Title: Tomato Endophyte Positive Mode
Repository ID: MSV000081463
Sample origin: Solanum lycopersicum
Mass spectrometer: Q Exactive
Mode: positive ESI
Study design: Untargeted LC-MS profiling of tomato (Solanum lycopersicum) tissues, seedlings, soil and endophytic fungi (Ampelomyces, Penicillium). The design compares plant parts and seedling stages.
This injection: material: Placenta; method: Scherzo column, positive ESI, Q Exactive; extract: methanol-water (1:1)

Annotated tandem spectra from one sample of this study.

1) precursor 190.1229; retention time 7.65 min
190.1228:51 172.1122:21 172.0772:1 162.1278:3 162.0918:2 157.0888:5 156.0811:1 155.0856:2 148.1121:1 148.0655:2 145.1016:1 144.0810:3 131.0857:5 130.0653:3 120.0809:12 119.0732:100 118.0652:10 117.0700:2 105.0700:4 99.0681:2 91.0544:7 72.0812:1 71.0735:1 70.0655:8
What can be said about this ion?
Composition C12H16NO+; not identified further. May be an in-source fragment. Estimated probability 0.99.
Peak formulas, by exact mass: 190.1228 C12H16NO+ precursor; 172.1122 C12H14N+ loss of H2O; 131.0857 C10H11+ loss of C2H5NO; 120.0809 C8H10N+ loss of C4H6O; 119.0732 C8H9N+•; 118.0652 C8H8N+ loss of C4H8O; 91.0544 C7H7+ loss of C5H9NO; 70.0655 C4H8N+ loss of C8H8O

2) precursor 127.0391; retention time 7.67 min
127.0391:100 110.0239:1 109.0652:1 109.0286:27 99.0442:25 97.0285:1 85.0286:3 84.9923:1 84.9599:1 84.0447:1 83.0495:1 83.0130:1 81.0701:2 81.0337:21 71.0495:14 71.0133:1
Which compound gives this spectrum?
Composition C6H7O3+; not identified further. May be an in-source fragment. Estimated probability 1.00.
Peak formulas, by exact mass: 127.0391 C6H7O3+ precursor; 109.0286 C6H5O2+ loss of H2O; 99.0442 C5H7O2+ loss of CO; 85.0286 C4H5O2+ loss of C2H2O; 84.9923 C3HO3+ loss of C3H6; 81.0337 C5H5O+ loss of CH2O2; 71.0495 C4H7O+ loss of C2O2

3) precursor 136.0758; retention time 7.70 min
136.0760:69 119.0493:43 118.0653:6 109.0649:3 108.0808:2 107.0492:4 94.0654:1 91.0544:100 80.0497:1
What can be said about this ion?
Composition C8H10NO+; not identified further. May be an in-source fragment. Estimated probability 1.00.
Peak formulas, by exact mass: 136.0760 C8H10NO+ precursor; 119.0493 C8H7O+ loss of NH3; 118.0653 C8H8N+ loss of H2O; 107.0492 C7H7O+ loss of CH3N; 91.0544 C7H7+ loss of CH3NO

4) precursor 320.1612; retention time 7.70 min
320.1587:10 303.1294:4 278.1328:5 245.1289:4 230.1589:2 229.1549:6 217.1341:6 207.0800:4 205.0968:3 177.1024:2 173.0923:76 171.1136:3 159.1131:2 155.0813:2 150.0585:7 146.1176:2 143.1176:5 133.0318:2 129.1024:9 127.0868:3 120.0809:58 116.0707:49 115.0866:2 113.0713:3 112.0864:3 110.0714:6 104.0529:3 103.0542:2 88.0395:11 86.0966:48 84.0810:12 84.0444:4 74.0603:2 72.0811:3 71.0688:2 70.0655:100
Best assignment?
Composition C16H22N3O4+; not identified further. Another ion of the same compound would help confirm this. Estimated probability 0.91.
Peak formulas, by exact mass: 320.1587 C16H22N3O4+ precursor; 217.1341 C13H17N2O+ loss of C3H5NO3; 173.0923 C7H13N2O3+ loss of C9H9NO; 143.1176 C7H15N2O+ loss of C9H7NO3; 129.1024 C6H13N2O+ loss of C10H9NO3; 120.0809 C8H10N+; 116.0707 C5H10NO2+; 110.0714 C5H8N3+; 88.0395 C3H6NO2+; 86.0966 C5H12N+; 84.0810 C5H10N+; 84.0444 C4H6NO+; 70.0655 C4H8N+

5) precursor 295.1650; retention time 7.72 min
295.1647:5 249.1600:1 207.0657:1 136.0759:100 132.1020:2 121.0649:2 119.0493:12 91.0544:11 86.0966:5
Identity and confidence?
H-Tyr-Leu-OH, CC(C)CC(NC(=O)C(N)Cc1ccc(O)cc1)C(=O)O or a close isomer (C15H22N2O4, [M+H]+). Likely class: Carboxylic acids and derivatives. Estimated probability 0.95.
Candidates for C15H22N2O4 [M+H]+, with the chance of each: H-Tyr-Leu-OH, CC(C)CC(NC(=O)C(N)Cc1ccc(O)cc1)C(=O)O 0.40; H-Tyr-Ile-OH, CCC(C)C(NC(=O)C(N)Cc1ccc(O)cc1)C(=O)O 0.09; other 0.51
Peak formulas, by exact mass: 295.1647 C15H23N2O4+ precursor; 136.0759 C8H10NO+ loss of C7H13NO3; 119.0493 C8H7O+ loss of C7H16N2O3; 91.0544 C7H7+; 86.0966 C5H12N+

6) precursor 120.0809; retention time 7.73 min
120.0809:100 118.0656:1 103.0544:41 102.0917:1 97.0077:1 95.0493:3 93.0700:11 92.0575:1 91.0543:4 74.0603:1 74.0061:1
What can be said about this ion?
Composition C8H10N+; not identified further. May be an in-source fragment. Estimated probability 1.00.
Peak formulas, by exact mass: 120.0809 C8H10N+ precursor; 103.0544 C8H7+ loss of NH3; 93.0700 C7H9+ loss of HCN; 91.0543 C7H7+ loss of CH3N

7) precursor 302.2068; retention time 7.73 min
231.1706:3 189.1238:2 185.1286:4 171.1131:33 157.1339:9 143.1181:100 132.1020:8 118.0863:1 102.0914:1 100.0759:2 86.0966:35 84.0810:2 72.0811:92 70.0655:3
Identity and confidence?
Likely formula C14H27N3O4 ([M+H]+, ion C14H28N3O4+). Estimated probability 1.00.
Candidates for C14H27N3O4 [M+H]+, with the chance of each: Ala-Val-Ile, CCC(C)C(NC(=O)C(NC(=O)C(C)N)C(C)C)C(=O)O 0.18; Ala-Val-Leu, CC(C)CC(NC(=O)C(NC(=O)C(C)N)C(C)C)C(=O)O 0.12; other 0.70
Peak formulas, by exact mass: 185.1286 C9H17N2O2+ loss of C5H11NO2; 171.1131 C8H15N2O2+ loss of C6H13NO2; 157.1339 C8H17N2O+ loss of C6H11NO3; 143.1181 C7H15N2O+ loss of C7H13NO3; 132.1020 C6H14NO2+ loss of C8H14N2O2; 86.0966 C5H12N+; 72.0811 C4H10N+

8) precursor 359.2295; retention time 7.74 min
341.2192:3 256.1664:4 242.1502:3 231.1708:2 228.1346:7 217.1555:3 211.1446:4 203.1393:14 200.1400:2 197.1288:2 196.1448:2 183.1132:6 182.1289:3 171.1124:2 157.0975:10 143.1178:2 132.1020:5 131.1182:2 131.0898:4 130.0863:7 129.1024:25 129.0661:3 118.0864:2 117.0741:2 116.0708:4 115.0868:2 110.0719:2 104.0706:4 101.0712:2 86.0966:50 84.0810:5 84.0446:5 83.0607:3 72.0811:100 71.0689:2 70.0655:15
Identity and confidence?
Likely formula C16H30N4O5 ([M+H]+, ion C16H31N4O5+). Estimated probability 0.95.
Peak formulas, by exact mass: 256.1664 C12H22N3O3+ loss of C4H9NO2; 228.1346 C10H18N3O3+ loss of C6H13NO2; 211.1446 C11H19N2O2+ loss of C5H12N2O3; 203.1393 C9H19N2O3+ loss of C7H12N2O2; 183.1132 C9H15N2O2+ loss of C7H16N2O3; 157.0975 C7H13N2O2+; 132.1020 C6H14NO2+; 130.0863 C6H12NO2+; 129.1024 C6H13N2O+; 116.0708 C5H10NO2+; 86.0966 C5H12N+; 84.0810 C5H10N+; 84.0446 C4H6NO+; 72.0811 C4H10N+; 70.0655 C4H8N+
